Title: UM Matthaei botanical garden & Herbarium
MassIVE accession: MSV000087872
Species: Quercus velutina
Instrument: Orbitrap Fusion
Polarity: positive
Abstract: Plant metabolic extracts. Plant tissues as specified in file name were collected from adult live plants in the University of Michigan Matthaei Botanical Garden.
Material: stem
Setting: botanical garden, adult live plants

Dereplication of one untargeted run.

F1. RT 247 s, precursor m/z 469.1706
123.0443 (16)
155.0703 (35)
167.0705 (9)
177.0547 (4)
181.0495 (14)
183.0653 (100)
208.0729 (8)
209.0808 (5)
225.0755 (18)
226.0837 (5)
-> Composition C22H29O11+; not identified further. Estimated probability 0.98.

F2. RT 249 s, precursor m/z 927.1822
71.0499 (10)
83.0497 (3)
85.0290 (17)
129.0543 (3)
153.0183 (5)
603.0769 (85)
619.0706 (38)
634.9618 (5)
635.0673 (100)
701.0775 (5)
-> Ion C42H39O24+, likely [M+H]+ of C42H38O24; structure open. Estimated probability 0.91.
Candidates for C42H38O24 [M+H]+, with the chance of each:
CC1OC(Oc2c(-c3cc(O)c(O)c(O)c3-c3c(-c4oc5cc(O)cc(O)c5c(=O)c4OC4OC(C)C(O)C(O)C4O)cc(O)c(O)c3O)oc3cc(O)cc(O)c3c2=O)C(O)C(O)C1O: 17%
something else: 83%

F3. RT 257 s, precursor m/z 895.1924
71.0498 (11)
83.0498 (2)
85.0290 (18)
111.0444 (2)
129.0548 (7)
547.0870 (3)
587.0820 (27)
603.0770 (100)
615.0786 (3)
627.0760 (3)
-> Ion C42H39O22+, likely [M+H]+ of C42H38O22; structure open. Estimated probability 0.92.
Candidates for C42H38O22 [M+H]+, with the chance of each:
CC1OC(Oc2c(-c3ccc(O)c(O)c3-c3c(O)cc(O)c4c(=O)c(OC5OC(C)C(O)C(O)C5O)c(-c5ccc(O)c(O)c5)oc34)oc3cc(O)cc(O)c3c2=O)C(O)C(O)C1O (in silico): 9%
CC1OC(OC2C(Oc3c(-c4ccc(O)c(O)c4)oc4c(C56OC5(c5ccc(O)c(O)c5)Oc5cc(O)cc(O)c5C6=O)c(O)cc(O)c4c3=O)OC(C)C(O)C2O)C(O)C(O)C1O (in silico): 5%
something else: 86%

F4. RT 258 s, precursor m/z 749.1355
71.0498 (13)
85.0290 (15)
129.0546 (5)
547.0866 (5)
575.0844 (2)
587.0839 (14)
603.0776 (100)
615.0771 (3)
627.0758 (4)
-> Ion C36H29O18+, likely [M+H]+ of C36H28O18; structure open. Estimated probability 0.94.
Candidates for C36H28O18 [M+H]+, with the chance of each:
CC1OC(Oc2c(-c3ccc(O)c(O)c3)oc3c(C45OC4(c4ccc(O)c(O)c4)Oc4cc(O)cc(O)c4C5=O)c(O)cc(O)c3c2=O)C(O)C(O)C1O (in silico): 15%
something else: 85%

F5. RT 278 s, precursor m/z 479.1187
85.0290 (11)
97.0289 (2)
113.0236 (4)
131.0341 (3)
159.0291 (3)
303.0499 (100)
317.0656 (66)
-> Composition C22H23O12+; not identified further. Estimated probability 1.00.
